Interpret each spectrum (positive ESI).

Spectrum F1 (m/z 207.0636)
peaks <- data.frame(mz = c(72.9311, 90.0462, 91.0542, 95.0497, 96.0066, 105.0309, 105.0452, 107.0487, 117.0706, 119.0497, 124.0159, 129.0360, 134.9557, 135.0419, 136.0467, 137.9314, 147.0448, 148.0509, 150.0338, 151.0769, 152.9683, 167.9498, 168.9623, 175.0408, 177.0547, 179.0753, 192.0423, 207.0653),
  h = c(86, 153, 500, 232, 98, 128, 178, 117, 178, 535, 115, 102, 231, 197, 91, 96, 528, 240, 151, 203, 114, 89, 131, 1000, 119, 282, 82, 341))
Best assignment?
The ion is C11H11O4+. It comes off at 139 s.
Chance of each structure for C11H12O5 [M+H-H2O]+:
Sinapic acid, COc1cc(C=CC(=O)O)cc(OC)c1O, p=0.24
none of these, p=0.76

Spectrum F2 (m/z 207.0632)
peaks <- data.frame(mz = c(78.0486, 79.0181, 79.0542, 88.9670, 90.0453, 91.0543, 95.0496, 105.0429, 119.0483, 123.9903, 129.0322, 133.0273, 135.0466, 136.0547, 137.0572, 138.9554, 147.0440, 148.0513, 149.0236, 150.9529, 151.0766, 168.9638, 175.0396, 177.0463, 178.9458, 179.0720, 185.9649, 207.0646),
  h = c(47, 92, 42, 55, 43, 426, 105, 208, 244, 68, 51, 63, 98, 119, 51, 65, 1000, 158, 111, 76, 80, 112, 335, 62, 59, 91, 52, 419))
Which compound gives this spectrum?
The ion is C11H11O4+. It comes off at 145 s.
Chance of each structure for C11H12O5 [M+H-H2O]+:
Sinapic acid, COc1cc(C=CC(=O)O)cc(OC)c1O, p=0.24
none of these, p=0.76

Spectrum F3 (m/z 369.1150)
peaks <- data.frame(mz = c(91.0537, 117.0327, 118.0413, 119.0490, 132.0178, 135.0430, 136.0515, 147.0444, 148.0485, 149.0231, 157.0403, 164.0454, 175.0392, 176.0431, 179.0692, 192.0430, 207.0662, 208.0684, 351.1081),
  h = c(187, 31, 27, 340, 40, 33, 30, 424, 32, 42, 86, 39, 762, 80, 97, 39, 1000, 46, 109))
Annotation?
The ion is C17H21O9+. It comes off at 151 s.
Chance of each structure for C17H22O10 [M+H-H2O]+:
COc1cc(C=CC(=O)OC2C(O)C(O)OC(CO)C2O)cc(OC)c1O, p=0.06
Sinapoylhexoside, COc1cc(C=CC(=O)OC2OC(CO)C(O)C(O)C2O)cc(OC)c1O, p=0.05
COc1cc(C=CC(=O)OCC2OC(O)C(O)C(O)C2O)cc(OC)c1O, p=0.04
none of these, p=0.85

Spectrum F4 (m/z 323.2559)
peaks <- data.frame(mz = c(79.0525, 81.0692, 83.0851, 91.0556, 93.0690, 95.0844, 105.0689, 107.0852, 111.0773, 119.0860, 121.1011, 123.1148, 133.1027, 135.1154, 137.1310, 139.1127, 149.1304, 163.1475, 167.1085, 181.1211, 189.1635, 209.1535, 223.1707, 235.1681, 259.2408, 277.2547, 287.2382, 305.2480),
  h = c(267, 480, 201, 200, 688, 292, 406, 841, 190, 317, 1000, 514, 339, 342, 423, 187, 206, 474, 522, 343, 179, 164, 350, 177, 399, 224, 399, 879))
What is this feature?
The ion is C20H35O3+. Class: Prenol lipids. It comes off at 205 s.

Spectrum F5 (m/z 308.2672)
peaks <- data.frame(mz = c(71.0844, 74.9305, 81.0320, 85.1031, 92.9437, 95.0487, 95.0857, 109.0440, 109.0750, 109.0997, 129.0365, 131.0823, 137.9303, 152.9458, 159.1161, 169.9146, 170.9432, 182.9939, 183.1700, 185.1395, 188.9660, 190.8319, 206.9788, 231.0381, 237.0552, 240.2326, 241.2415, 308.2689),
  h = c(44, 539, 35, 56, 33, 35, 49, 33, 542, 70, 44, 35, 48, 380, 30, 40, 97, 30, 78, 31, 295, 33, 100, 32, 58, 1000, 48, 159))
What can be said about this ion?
Likely formula C18H33N3O ([M+H]+, ion C18H34N3O+). Class: Fatty Acyls. It comes off at 239 s.
Chance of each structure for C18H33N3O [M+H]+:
N-(3-imidazol-1-ylpropyl)dodecanamide, CCCCCCCCCCCC(=O)NCCCn1ccnc1, p=0.14
CCCCCCCCCCCC(=O)NCCCn1cccn1 (in silico), p=0.12
none of these, p=0.74

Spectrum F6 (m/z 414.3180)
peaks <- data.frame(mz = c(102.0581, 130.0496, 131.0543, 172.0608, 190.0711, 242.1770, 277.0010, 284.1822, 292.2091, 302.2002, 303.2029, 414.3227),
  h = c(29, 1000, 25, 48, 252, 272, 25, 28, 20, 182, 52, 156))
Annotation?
Likely formula C23H43NO5 ([M+H]+, ion C23H44NO5+). It comes off at 293 s.

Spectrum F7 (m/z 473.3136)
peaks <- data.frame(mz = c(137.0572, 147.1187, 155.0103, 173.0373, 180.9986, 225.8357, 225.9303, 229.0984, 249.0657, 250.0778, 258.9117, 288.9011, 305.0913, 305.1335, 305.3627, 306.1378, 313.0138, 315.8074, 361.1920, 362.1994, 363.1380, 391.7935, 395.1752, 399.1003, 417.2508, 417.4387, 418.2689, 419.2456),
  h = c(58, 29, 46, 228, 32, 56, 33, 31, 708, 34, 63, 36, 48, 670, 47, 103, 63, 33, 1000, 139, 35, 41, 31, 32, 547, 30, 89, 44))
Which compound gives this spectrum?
Likely formula C29H45O3P ([M+H]+, ion C29H46O3P+). Class: Benzene and substituted derivatives. It comes off at 315 s.
Chance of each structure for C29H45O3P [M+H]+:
CC(C)(C)c1ccc(OP(C)(=O)Oc2ccc(C(C)(C)C)cc2C(C)(C)C)c(C(C)(C)C)c1, p=0.25
bis(2,4-ditert-butylphenyl) methyl phosphite, COP(Oc1ccc(C(C)(C)C)cc1C(C)(C)C)Oc1ccc(C(C)(C)C)cc1C(C)(C)C, p=0.14
Cc1cc(C(C)(C)C)c(OP(O)Oc2ccc(C(C)(C)C)cc2C(C)(C)C)c(C(C)(C)C)c1, p=0.11
none of these, p=0.50

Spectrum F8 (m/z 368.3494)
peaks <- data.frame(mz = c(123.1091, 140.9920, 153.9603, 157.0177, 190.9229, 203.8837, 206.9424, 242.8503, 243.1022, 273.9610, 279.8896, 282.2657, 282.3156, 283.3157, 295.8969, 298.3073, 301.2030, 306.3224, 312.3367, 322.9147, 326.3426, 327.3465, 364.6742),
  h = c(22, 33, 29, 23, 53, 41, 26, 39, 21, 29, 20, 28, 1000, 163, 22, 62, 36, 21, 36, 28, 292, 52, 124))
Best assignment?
The ion is C23H46NO2+. It comes off at 345 s.

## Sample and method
Instrument: Maxis II HD Bruker q-TOF
Run type: standard
Title: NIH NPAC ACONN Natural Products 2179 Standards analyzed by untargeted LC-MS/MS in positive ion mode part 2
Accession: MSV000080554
